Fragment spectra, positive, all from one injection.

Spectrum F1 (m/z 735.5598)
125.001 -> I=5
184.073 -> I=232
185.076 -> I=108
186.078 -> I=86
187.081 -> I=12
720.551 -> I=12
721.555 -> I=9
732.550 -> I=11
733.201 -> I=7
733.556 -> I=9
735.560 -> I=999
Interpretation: No confident match or formula. RT 6.1 min.

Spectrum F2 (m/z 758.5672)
86.098 -> I=9
125.000 -> I=19 = C2H6O4P+
184.072 -> I=238 = C5H15NO4P+
494.322 -> I=11 = C24H49NO7P+
504.345 -> I=6
575.501 -> I=6
756.140 -> I=29
758.564 -> I=999 = precursor
Interpretation: phosphatidylcholine; PC 34:2; C42H80NO8P; [M+H]+. Only the total of carbons and double bonds is known. RT 6.1 min.

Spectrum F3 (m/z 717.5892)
86.098 -> I=31
104.108 -> I=12
125.000 -> I=69 = C2H6O4P+
166.062 -> I=14
184.072 -> I=799 = C5H15NO4P+
184.855 -> I=20
184.962 -> I=50
185.167 -> I=25
264.268 -> I=15
516.513 -> I=15
640.502 -> I=14
699.578 -> I=177 = C40H80N2O5P+ loss of H2O
715.293 -> I=69
717.586 -> I=999 = precursor
Interpretation: SM 35:1;O2, C40H81N2O6P, [M+H]+; sphingomyelin by its class-specific fragments. RT 6.1 min.

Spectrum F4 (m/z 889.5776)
184.073 -> I=35
629.549 -> I=999 = C41H73O4+
704.567 -> I=20
758.567 -> I=252
889.575 -> I=173 = precursor
Interpretation: Ion C47H86O13P+, likely [M+H]+ of C47H85O13P; structure open. Likely class: Glycerophospholipids. RT 6.2 min.

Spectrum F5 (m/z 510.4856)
228.232 -> I=15
236.237 -> I=100 = C16H30N+
252.268 -> I=60 = C17H34N+
254.249 -> I=17
264.268 -> I=659 = C18H34N+
282.280 -> I=75 = C18H36NO+
462.469 -> I=25
474.468 -> I=99 = C32H60NO+ loss of 2 H2O
492.478 -> I=999 = C32H62NO2+ loss of H2O
510.486 -> I=186 = precursor
Interpretation: Cer 18:1;O2/14:0, C32H63NO3, [M+H]+; ceramide by its class-specific fragments. RT 6.2 min.

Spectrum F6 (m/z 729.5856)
125.001 -> I=7
184.073 -> I=334 = C5H15NO4P+
185.078 -> I=7
587.514 -> I=5
588.504 -> I=132
711.580 -> I=18 = C41H80N2O5P+ loss of H2O
729.587 -> I=999 = precursor
Interpretation: [M+H]+ of SM 36:2;O2, C41H81N2O6P (rule-based lipid annotation). RT 6.2 min.

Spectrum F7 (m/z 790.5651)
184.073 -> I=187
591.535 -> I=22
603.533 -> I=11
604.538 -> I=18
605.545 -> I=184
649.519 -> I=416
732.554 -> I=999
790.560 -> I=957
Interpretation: No confident match or formula. RT 6.2 min.

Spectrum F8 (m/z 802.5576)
102.055 -> I=13
184.072 -> I=35
586.527 -> I=22
603.534 -> I=999 = C39H71O4+
617.550 -> I=176 = C40H73O4+
661.523 -> I=21
758.576 -> I=26
785.551 -> I=36
802.568 -> I=824 = precursor
Interpretation: The ion is C43H81NO10P+. Likely class: Glycerophospholipids. RT 6.2 min.

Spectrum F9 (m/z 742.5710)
184.074 -> I=174 = C5H15NO4P+
559.466 -> I=7
599.494 -> I=7
600.509 -> I=13 = C35H71NO4P+
601.509 -> I=109
627.534 -> I=14 = C41H71O4+
683.455 -> I=10
742.570 -> I=999 = precursor
Interpretation: ether phosphatidylcholine; PC O-34:3; C42H80NO7P; [M+H]+. Sum composition; the individual chains are not resolved. RT 6.2 min.

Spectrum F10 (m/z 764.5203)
253.252 -> I=11
313.274 -> I=12
327.289 -> I=14
340.285 -> I=16
579.533 -> I=994 = C37H71O4+
623.501 -> I=999
764.525 -> I=721 = precursor
Interpretation: phosphatidylethanolamine; PE 38:6; C43H74NO8P; [M+H]+. Sum composition; the individual chains are not resolved. RT 6.2 min.

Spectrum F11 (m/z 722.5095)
131.085 -> I=7
184.073 -> I=17 = C5H15NO4P+
266.285 -> I=10
279.270 -> I=13 = C19H35O+
282.280 -> I=7
359.258 -> I=306 = C23H35O3+
361.269 -> I=11
364.260 -> I=176 = C18H39NO4P+
438.298 -> I=10
482.265 -> I=28 = C25H41NO6P+
575.504 -> I=8
581.492 -> I=112 = C39H65O3+
704.511 -> I=8
722.511 -> I=999 = precursor
Interpretation: The ion is C41H73NO7P+. Likely class: Glycerophospholipids. RT 6.3 min.

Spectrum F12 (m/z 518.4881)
227.197 -> I=12
250.251 -> I=63 = C17H32N+
250.265 -> I=10
256.260 -> I=14
262.253 -> I=575 = C18H32N+
264.270 -> I=59 = C18H34N+
280.266 -> I=107
488.479 -> I=28 = C33H62NO+ loss of CH2O
500.481 -> I=94 = C34H62NO+ loss of H2O
500.521 -> I=6
516.831 -> I=23
516.860 -> I=12
518.494 -> I=999 = precursor
Interpretation: Ion C34H64NO2+, likely [M+H-H2O]+ of C34H65NO3; structure open. RT 6.3 min.

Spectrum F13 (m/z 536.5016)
250.253 -> I=52 = C17H32N+
262.253 -> I=626 = C18H32N+
264.270 -> I=54 = C18H34N+
280.263 -> I=85 = C18H34NO+
488.483 -> I=28
500.482 -> I=89 = C34H62NO+ loss of 2 H2O
518.493 -> I=999 = C34H64NO2+ loss of H2O
536.503 -> I=265 = precursor
Interpretation: Ion C34H66NO3+, likely [M+H]+ of C34H65NO3; structure open. Likely class: Sphingolipids. RT 6.3 min.

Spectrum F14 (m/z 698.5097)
279.265 -> I=10
309.242 -> I=74 = C19H33O3+
311.255 -> I=22
313.279 -> I=16
335.258 -> I=202 = C21H35O3+
337.269 -> I=9
364.261 -> I=102
388.254 -> I=13
390.276 -> I=49 = C20H41NO4P+
458.269 -> I=24 = C23H41NO6P+
557.489 -> I=64 = C37H65O3+
680.526 -> I=13
681.453 -> I=9
698.508 -> I=999 = precursor
Interpretation: Ion C39H73NO7P+, likely [M+H]+ of C39H72NO7P; structure open. Likely class: Glycerophospholipids. RT 6.3 min.

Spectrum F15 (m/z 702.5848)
256.265 -> I=30
266.284 -> I=26 = C18H36N+
284.294 -> I=72 = C18H38NO+
302.305 -> I=29
504.515 -> I=35 = C34H66NO+
522.523 -> I=649 = C34H68NO2+
540.533 -> I=999 = C34H70NO3+
561.489 -> I=37
684.578 -> I=11
702.585 -> I=593 = precursor
Interpretation: [M+H]+ of C40H79NO8. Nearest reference: HexCer 34:0;O2; the fit is partial. (hexosylceramide). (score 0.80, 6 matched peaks). RT 6.3 min.

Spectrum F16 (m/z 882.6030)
605.549 -> I=999 = C39H73O4+
865.577 -> I=151 = C45H86O13P+ loss of NH3
882.599 -> I=222 = precursor
Interpretation: Ion C45H89NO13P+, likely [M+NH4]+ of C45H85O13P; structure open. Likely class: Glycerophospholipids. RT 6.4 min.

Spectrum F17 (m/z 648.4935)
211.207 -> I=11
229.217 -> I=13
257.210 -> I=14
266.286 -> I=20
279.268 -> I=26 = C19H35O+
285.242 -> I=509 = C17H33O3+
313.278 -> I=17
336.227 -> I=9
364.260 -> I=294 = C18H39NO4P+
408.251 -> I=35 = C19H39NO6P+
438.296 -> I=9
507.475 -> I=152 = C33H63O3+
630.485 -> I=20
648.494 -> I=999 = precursor
Interpretation: Ion C35H71NO7P+, likely [M+H]+ of C35H70NO7P; structure open. Likely class: Glycerophospholipids. RT 6.4 min.

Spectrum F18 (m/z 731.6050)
86.098 -> I=19
104.108 -> I=7
125.000 -> I=47 = C2H6O4P+
166.063 -> I=10
184.072 -> I=623 = C5H15NO4P+
264.267 -> I=7
530.528 -> I=10
654.522 -> I=8
713.593 -> I=117 = C41H82N2O5P+ loss of H2O
729.263 -> I=45
731.601 -> I=999 = precursor
Interpretation: SM 36:1;O2, C41H83N2O6P, [M+H]+; sphingomyelin by its class-specific fragments. Sum composition; the individual chains are not resolved. RT 6.4 min.

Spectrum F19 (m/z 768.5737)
184.073 -> I=23
253.252 -> I=17
327.289 -> I=40 = C20H39O3+
577.677 -> I=12
579.531 -> I=999 = C37H71O4+
625.517 -> I=18
626.521 -> I=26
627.523 -> I=185 = C37H71O7+
751.544 -> I=110 = C40H80O10P+ loss of NH3
Interpretation: phosphatidylglycerol (or its isomer BMP); PG 34:0; C40H79O10P; [M+NH4]+. RT 6.4 min.

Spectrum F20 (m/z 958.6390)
616.296 -> I=18
681.578 -> I=999
734.570 -> I=82 = C40H81NO8P+
735.572 -> I=50
941.609 -> I=147 = C51H90O13P+ loss of NH3
Interpretation: phosphatidylinositol; PI 42:5; C51H89O13P; [M+NH4]+. RT 6.5 min.

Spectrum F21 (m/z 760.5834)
86.098 -> I=14
125.000 -> I=32 = C2H6O4P+
184.072 -> I=269 = C9H12O4+•
184.856 -> I=23
184.966 -> I=7
185.064 -> I=34
185.168 -> I=19
478.328 -> I=8
496.338 -> I=21 = C24H51NO7P+
504.341 -> I=10
522.353 -> I=9
577.517 -> I=10
758.147 -> I=77
760.578 -> I=999 = precursor
Interpretation: Lipid: PC 34:1 (C42H82NO8P, [M+H]+). Only the total of carbons and double bonds is known. RT 6.5 min.

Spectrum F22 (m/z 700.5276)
292.298 -> I=12
305.283 -> I=8
311.258 -> I=345 = C19H35O3+
313.273 -> I=45 = C19H37O3+
337.274 -> I=128 = C21H37O3+
339.286 -> I=9
364.261 -> I=57
388.260 -> I=27 = C20H39NO4P+
390.276 -> I=194 = C20H41NO4P+
434.266 -> I=26 = C21H41NO6P+
460.274 -> I=9
559.506 -> I=169 = C37H67O3+
682.515 -> I=19 = C39H73NO6P+ loss of H2O
700.526 -> I=999 = precursor
Interpretation: Ion C39H75NO7P+, likely [M+H]+ of C39H74NO7P; structure open. Likely class: Glycerophospholipids. RT 6.6 min.

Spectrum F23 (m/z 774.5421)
292.299 -> I=14
305.284 -> I=9
354.279 -> I=5
385.272 -> I=530
390.276 -> I=276
464.312 -> I=9
508.280 -> I=41 = C27H43NO6P+
633.521 -> I=173
756.528 -> I=20
772.062 -> I=7
774.539 -> I=999 = precursor
Interpretation: Ion C45H77NO7P+, likely [M+H]+ of C45H76NO7P; structure open. Likely class: Glycerophospholipids. RT 6.6 min.

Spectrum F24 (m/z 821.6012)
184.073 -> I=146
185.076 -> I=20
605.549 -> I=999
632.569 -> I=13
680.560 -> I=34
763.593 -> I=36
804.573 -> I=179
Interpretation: Unknown. RT 6.7 min.

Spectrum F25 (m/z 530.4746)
211.208 -> I=15
257.211 -> I=203 = C15H29O3+
264.268 -> I=60 = C18H34N+
285.241 -> I=160 = C17H33O3+
313.274 -> I=264 = C19H37O3+
314.273 -> I=22
495.438 -> I=999 = C31H59O4+ loss of H2O + NH3
513.368 -> I=19
513.394 -> I=11
513.447 -> I=70 = C31H61O5+ loss of NH3
530.478 -> I=171 = precursor
Interpretation: [M+NH4]+ of DG 28:0, C31H60O5 (rule-based lipid annotation). RT 6.7 min.

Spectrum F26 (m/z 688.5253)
299.257 -> I=168 = C18H35O3+
311.256 -> I=129 = C19H35O3+
313.275 -> I=51 = C19H37O3+
325.270 -> I=35
339.296 -> I=20
364.259 -> I=29 = C18H39NO4P+
376.259 -> I=35 = C19H39NO4P+
378.276 -> I=78
390.276 -> I=95 = C20H41NO4P+
452.318 -> I=25
547.501 -> I=109
573.492 -> I=24
671.399 -> I=44
688.524 -> I=999 = precursor
Interpretation: Ion C38H75NO7P+, likely [M+H]+ of C38H74NO7P; structure open. Likely class: Glycerophospholipids. RT 6.7 min.

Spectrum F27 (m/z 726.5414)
292.300 -> I=11
305.282 -> I=8
306.280 -> I=8
337.273 -> I=423 = C21H37O3+
339.288 -> I=61 = C21H39O3+
388.262 -> I=35
390.276 -> I=222
460.282 -> I=31 = C23H43NO6P+
464.310 -> I=9
577.515 -> I=7
585.523 -> I=425 = C39H69O3+
708.528 -> I=20 = C41H75NO6P+ loss of H2O
724.208 -> I=8
726.540 -> I=999 = precursor
Interpretation: Lipid PE O-36:4 (C41H76NO7P, [M+H]+); chains and positions are not fixed. RT 6.7 min.

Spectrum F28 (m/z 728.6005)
252.268 -> I=35
264.268 -> I=291 = C18H34N+
282.279 -> I=50 = C18H36NO+
284.295 -> I=13
518.530 -> I=36
530.529 -> I=187 = C36H68NO+
532.543 -> I=40 = C36H70NO+
548.538 -> I=613 = C36H70NO2+
566.549 -> I=105 = C36H72NO3+
587.531 -> I=18
710.589 -> I=999 = C42H80NO7+ loss of H2O
728.598 -> I=324 = precursor
Interpretation: Ion C42H82NO8+, likely [M+H]+ of C42H81NO8; structure open. Likely class: Sphingolipids. RT 6.7 min.

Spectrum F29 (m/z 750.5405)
184.072 -> I=57 = C5H15NO4P+
203.179 -> I=25 = C15H23+
269.226 -> I=23 = C20H29+
292.298 -> I=20
361.272 -> I=527 = C23H37O3+
364.260 -> I=103
387.288 -> I=276 = C25H39O3+
390.276 -> I=381
464.312 -> I=16
484.282 -> I=60 = C25H43NO6P+
510.295 -> I=21
609.522 -> I=313
732.528 -> I=39 = C43H75NO6P+ loss of H2O
750.541 -> I=999 = precursor
Interpretation: The ion is C43H77NO7P+. Likely class: Glycerophospholipids. RT 6.7 min.

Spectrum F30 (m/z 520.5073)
252.268 -> I=129 = C17H34N+
256.262 -> I=34
264.267 -> I=999 = C18H34N+
282.279 -> I=202 = C18H36NO+
490.496 -> I=62 = C33H64NO+ loss of CH2O
502.498 -> I=176 = C34H64NO+ loss of H2O
518.846 -> I=11
520.507 -> I=833 = precursor
Interpretation: The ion is C34H66NO2+. Likely class: Sphingolipids. RT 6.8 min.

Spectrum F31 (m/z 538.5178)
82.067 -> I=15
135.116 -> I=13
211.204 -> I=16
247.241 -> I=22
252.267 -> I=332 = C17H34N+
256.263 -> I=93 = C16H34NO+
264.267 -> I=999 = C18H34N+
265.250 -> I=13
282.277 -> I=463 = C18H36NO+
490.497 -> I=178 = C33H64NO+ loss of CH4O2
502.496 -> I=479 = C34H64NO+ loss of 2 H2O
518.845 -> I=30
520.505 -> I=825 = C34H66NO2+ loss of H2O
538.515 -> I=240 = precursor
Interpretation: Fragments are those of a ceramide. Mass fits Cer 18:1;O2/16:0, C34H67NO3, as [M+H]+. Double-bond positions are not determined. RT 6.8 min.

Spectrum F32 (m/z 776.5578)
184.072 -> I=308 = C5H15NO4P+
185.075 -> I=81
186.076 -> I=32
292.299 -> I=25
361.271 -> I=27
387.288 -> I=999 = C25H39O3+
389.303 -> I=35
390.276 -> I=494
510.296 -> I=84 = C27H45NO6P+
591.567 -> I=27
635.538 -> I=388 = C43H71O3+
718.572 -> I=280
758.547 -> I=41 = C45H77NO6P+ loss of H2O
774.089 -> I=25
Interpretation: The ion is C45H79NO7P+. Likely class: Glycerophospholipids. RT 6.8 min.

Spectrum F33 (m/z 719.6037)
184.073 -> I=360 = C5H15NO4P+
185.076 -> I=90
479.332 -> I=11
577.519 -> I=98
578.521 -> I=999
717.267 -> I=14
Interpretation: Lipid SM 35:0;O2 (C40H83N2O6P, [M+H]+); chains and positions are not fixed. RT 6.8 min.

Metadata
Source: Homo sapiens
Study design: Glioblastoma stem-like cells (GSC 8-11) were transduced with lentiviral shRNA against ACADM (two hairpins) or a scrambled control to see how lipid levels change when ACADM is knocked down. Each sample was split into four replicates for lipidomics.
Material: cultured cells
Strain: GSC 8-11
Genotype: ACADM knockdown (shACADM6)
Title: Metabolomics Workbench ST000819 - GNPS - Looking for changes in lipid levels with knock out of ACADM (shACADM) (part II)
